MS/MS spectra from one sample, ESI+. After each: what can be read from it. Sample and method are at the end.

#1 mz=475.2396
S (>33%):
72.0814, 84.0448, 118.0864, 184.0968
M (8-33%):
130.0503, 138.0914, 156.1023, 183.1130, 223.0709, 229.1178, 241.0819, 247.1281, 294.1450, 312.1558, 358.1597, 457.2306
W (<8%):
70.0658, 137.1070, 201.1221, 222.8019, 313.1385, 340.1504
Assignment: Likely formula C20H34N4O9 ([M+H]+, ion C20H35N4O9+). Likely class: Carboxylic acids and derivatives. Confidence 0.99. Eluted at 3.8 min.
Chance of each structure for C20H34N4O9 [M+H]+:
  CC(C)C(NC(=O)CCC(N)C(=O)NC(CCC(=O)NC(C(=O)O)C(C)C)C(=O)O)C(=O)O (in silico), p=15%
  something else, p=85%
Peaks:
  70.0658: C4H8N+
  72.0814: C4H10N+
  84.0448: C4H6NO+
  118.0864: C5H12NO2+
  130.0503: C5H8NO3+
  137.1070: C8H13N2+
  138.0914: C8H12NO+
  156.1023: C8H14NO2+
  183.1130: C9H15N2O2+
  184.0968: C9H14NO3+
  223.0709: C10H11N2O4+
  229.1178: C10H17N2O4+
  241.0819: C10H13N2O5+
  294.1450: C14H20N3O4+
  312.1558: C14H22N3O5+
  340.1504: C15H22N3O6+
  457.2306: C20H33N4O8+ (H2O lost)

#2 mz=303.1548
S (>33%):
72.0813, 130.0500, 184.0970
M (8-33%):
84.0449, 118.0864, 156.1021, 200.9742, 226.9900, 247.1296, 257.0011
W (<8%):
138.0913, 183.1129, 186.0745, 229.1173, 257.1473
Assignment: Likely formula C13H22N2O6 ([M+H]+, ion C13H23N2O6+). Likely class: Carboxylic acids and derivatives. Confidence 0.98. Eluted at 3.8 min.
Chance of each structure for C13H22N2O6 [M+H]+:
  CCC(=O)NC(CCC(=O)NC(C(=O)O)C(C)C)C(=O)O (in silico), p=19%
  CCCC(NC(=O)CCC(NC(=O)CC)C(=O)O)C(=O)O (in silico), p=3%
  something else, p=78%
Peaks:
  72.0813: C4H10N+
  84.0449: C4H6NO+
  118.0864: C5H12NO2+
  130.0500: C5H8NO3+
  138.0913: C8H12NO+
  156.1021: C8H14NO2+
  183.1129: C9H15N2O2+
  184.0970: C9H14NO3+
  247.1296: C10H19N2O5+ (C3H4O lost)

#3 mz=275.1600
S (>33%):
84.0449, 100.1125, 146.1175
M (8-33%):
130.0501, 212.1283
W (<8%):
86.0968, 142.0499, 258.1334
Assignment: Level 3: related to the [M+H]+ ion of gamma-Glutamylleucine, CC(C)CC(N=C(O)CCC(N)C(=O)O)C(=O)O, with +CH2 (+14.0157 Da). Ion C12H23N2O5+, neutral C12H22N2O5. Most simply one more CH2 (methylated form or homolog), position undetermined. Eluted at 3.8 min.
Peaks:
  84.0449: C4H6NO+
  86.0968: C5H12N+
  100.1125: C6H14N+
  130.0501: C5H8NO3+
  142.0499: C6H8NO3+
  146.1175: C7H16NO2+
  212.1283: C11H18NO3+ (CH5NO2 lost)
  258.1334: C12H20NO5+ (NH3 lost)

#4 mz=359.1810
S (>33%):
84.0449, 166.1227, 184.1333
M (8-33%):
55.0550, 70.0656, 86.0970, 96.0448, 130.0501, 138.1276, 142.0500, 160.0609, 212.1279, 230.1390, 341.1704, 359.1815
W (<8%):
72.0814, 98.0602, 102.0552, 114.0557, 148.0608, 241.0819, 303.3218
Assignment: Likely formula C16H26N2O7 ([M+H]+, ion C16H27N2O7+). Likely class: Carboxylic acids and derivatives. Confidence 0.82. Eluted at 3.8 min.
Peaks:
  55.0550: C4H7+
  70.0656: C4H8N+
  72.0814: C4H10N+
  84.0449: C4H6NO+
  86.0970: C5H12N+
  96.0448: C5H6NO+
  98.0602: C5H8NO+
  102.0552: C4H8NO2+
  114.0557: C5H8NO2+
  130.0501: C5H8NO3+
  138.1276: C9H16N+
  142.0500: C6H8NO3+
  148.0608: C5H10NO4+
  160.0609: C6H10NO4+
  166.1227: C10H16NO+
  184.1333: C10H18NO2+
  212.1279: C11H18NO3+
  230.1390: C11H20NO4+
  241.0819: C10H13N2O5+
  341.1704: C16H25N2O6+ (H2O lost)
  359.1815: C16H27N2O7+ (precursor)

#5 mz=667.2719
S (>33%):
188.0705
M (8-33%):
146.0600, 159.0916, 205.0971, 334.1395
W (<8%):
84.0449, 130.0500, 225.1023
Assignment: The ion is C32H39N6O10+. Likely class: Carboxylic acids and derivatives. Confidence 1.00. Eluted at 4.0 min.
Chance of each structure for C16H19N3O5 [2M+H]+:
  Golotimod, NC(CCC(=O)NC(Cc1c[nH]c2ccccc12)C(=O)O)C(=O)O, p=30%
  something else, p=70%
Peaks:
  84.0449: C4H6NO+
  130.0500: C5H8NO3+
  146.0600: C9H8NO+
  159.0916: C10H11N2+
  188.0705: C11H10NO2+
  205.0971: C11H13N2O2+
  225.1023: C14H13N2O+
  334.1395: C16H20N3O5+

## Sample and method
Species: Synechococcus elongatus
Instrument: Q Exactive HF
Preparation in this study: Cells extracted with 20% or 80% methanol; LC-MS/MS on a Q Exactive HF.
This injection: extract: 20% methanol; genotype: wild type; strain: PCC 7942
Dataset: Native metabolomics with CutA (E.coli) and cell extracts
